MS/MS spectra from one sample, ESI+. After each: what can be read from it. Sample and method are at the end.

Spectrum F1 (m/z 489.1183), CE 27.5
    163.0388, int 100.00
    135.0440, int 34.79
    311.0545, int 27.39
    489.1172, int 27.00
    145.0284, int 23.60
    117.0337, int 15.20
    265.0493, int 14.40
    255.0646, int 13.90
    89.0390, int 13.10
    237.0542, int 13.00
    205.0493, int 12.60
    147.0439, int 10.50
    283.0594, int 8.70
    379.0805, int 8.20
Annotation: Composition C27H21O9+; not identified further.
Peak assignments: 489.1172 = C27H21O9+ (precursor); 379.0805 = C21H15O7+; 311.0545 = C17H11O6+; 283.0594 = C16H11O5+; 265.0493 = C16H9O4+; 255.0646 = C15H11O4+; 237.0542 = C15H9O3+; 205.0493 = C11H9O4+; 163.0388 = C9H7O3+; 147.0439 = C9H7O2+; 145.0284 = C9H5O2+; 135.0440 = C8H7O2+; 117.0337 = C8H5O+; 89.0390 = C7H5+

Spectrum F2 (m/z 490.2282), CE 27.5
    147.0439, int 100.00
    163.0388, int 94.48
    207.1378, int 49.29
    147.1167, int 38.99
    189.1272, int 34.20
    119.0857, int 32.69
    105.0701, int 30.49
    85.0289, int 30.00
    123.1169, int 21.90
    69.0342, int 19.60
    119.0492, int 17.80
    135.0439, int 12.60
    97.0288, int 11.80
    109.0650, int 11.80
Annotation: Likely formula C22H32O11 ([M+NH4]+, ion C22H36NO11+).
Peak assignments: 207.1378 = C13H19O2+; 189.1272 = C13H17O+; 163.0388 = C9H7O3+; 147.1167 = C11H15+; 147.0439 = C9H7O2+; 135.0439 = C8H7O2+; 123.1169 = C9H15+; 119.0857 = C9H11+; 119.0492 = C8H7O+; 109.0650 = C7H9O+; 105.0701 = C8H9+; 97.0288 = C5H5O2+; 85.0289 = C4H5O2+; 69.0342 = C4H5O+

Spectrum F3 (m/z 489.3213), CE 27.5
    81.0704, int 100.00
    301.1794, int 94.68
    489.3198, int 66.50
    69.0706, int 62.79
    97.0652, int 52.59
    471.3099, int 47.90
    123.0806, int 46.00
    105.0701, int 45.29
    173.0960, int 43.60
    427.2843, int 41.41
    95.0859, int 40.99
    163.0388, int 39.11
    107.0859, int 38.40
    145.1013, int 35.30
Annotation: Composition C29H45O6+; not identified further. Likely class: Steroids and steroid derivatives.
Peak assignments: 489.3198 = C29H45O6+ (precursor); 471.3099 = C29H43O5+ (H2O lost); 427.2843 = C27H39O4+ (C2H6O2 lost); 301.1794 = C19H25O3+; 173.0960 = C12H13O+; 163.0388 = C9H7O3+; 145.1013 = C11H13+; 123.0806 = C8H11O+; 107.0859 = C8H11+; 105.0701 = C8H9+; 97.0652 = C6H9O+; 95.0859 = C7H11+; 81.0704 = C6H9+; 69.0706 = C5H9+

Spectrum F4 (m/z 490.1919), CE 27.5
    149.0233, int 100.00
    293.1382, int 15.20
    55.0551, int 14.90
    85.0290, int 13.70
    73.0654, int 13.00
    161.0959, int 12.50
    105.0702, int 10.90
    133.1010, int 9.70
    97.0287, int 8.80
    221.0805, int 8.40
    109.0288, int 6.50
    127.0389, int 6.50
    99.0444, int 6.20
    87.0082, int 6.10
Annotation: Likely formula C21H28O12 ([M+NH4]+, ion C21H32NO12+).
Peak assignments: 293.1382 = C16H21O5+; 221.0805 = C12H13O4+; 161.0959 = C11H13O+; 149.0233 = C8H5O3+; 133.1010 = C10H13+; 127.0389 = C6H7O3+; 109.0288 = C6H5O2+; 105.0702 = C8H9+; 99.0444 = C5H7O2+; 97.0287 = C5H5O2+; 87.0082 = C3H3O3+; 85.0290 = C4H5O2+; 73.0654 = C4H9O+; 55.0551 = C4H7+

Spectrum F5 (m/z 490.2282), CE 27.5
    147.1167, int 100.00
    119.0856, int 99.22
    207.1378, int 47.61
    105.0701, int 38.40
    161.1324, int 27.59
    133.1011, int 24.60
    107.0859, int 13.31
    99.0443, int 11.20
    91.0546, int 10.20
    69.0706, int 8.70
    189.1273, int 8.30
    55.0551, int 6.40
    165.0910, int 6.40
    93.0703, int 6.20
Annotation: Likely formula C22H32O11 ([M+NH4]+, ion C22H36NO11+).
Peak assignments: 207.1378 = C13H19O2+; 189.1273 = C13H17O+; 165.0910 = C10H13O2+; 161.1324 = C12H17+; 147.1167 = C11H15+; 133.1011 = C10H13+; 119.0856 = C9H11+; 107.0859 = C8H11+; 105.0701 = C8H9+; 99.0443 = C5H7O2+; 93.0703 = C7H9+; 91.0546 = C7H7+; 69.0706 = C5H9+; 55.0551 = C4H7+

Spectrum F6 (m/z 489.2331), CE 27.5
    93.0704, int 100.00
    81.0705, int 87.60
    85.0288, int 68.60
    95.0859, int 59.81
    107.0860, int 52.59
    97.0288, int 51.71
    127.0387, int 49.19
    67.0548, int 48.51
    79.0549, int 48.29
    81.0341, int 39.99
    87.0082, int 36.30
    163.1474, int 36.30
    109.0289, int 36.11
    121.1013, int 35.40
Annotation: Composition C23H37O11+; not identified further.
Peak assignments: 163.1474 = C12H19+; 127.0387 = C6H7O3+; 121.1013 = C9H13+; 109.0289 = C6H5O2+; 107.0860 = C8H11+; 97.0288 = C5H5O2+; 95.0859 = C7H11+; 93.0704 = C7H9+; 87.0082 = C3H3O3+; 85.0288 = C4H5O2+; 81.0705 = C6H9+; 81.0341 = C5H5O+; 79.0549 = C6H7+; 67.0548 = C5H7+

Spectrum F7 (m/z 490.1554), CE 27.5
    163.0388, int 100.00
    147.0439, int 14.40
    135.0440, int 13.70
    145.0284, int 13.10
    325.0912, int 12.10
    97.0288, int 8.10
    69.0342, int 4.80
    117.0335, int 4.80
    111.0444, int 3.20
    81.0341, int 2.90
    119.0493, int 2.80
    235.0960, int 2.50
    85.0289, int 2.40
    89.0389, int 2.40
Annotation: Likely formula C20H24O13 ([M+NH4]+, ion C20H28NO13+).
Peak assignments: 325.0912 = C15H17O8+; 163.0388 = C9H7O3+; 147.0439 = C9H7O2+; 145.0284 = C9H5O2+; 135.0440 = C8H7O2+; 117.0335 = C8H5O+; 97.0288 = C5H5O2+; 69.0342 = C4H5O+

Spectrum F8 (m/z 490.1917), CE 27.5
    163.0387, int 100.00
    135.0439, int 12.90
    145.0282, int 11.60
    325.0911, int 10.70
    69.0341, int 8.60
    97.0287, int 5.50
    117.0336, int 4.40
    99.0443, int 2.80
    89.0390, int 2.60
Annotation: Likely formula C21H28O12 ([M+NH4]+, ion C21H32NO12+).
Peak assignments: 325.0911 = C15H17O8+; 163.0387 = C9H7O3+; 145.0282 = C9H5O2+; 135.0439 = C8H7O2+; 117.0336 = C8H5O+; 97.0287 = C5H5O2+; 69.0341 = C4H5O+

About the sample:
Source given for the study: Alsophila spinulosa
Instrument: Q Exactive
Project: Reference metabolome of Alsophila spinulosa, several tissues, redundant spectra removed
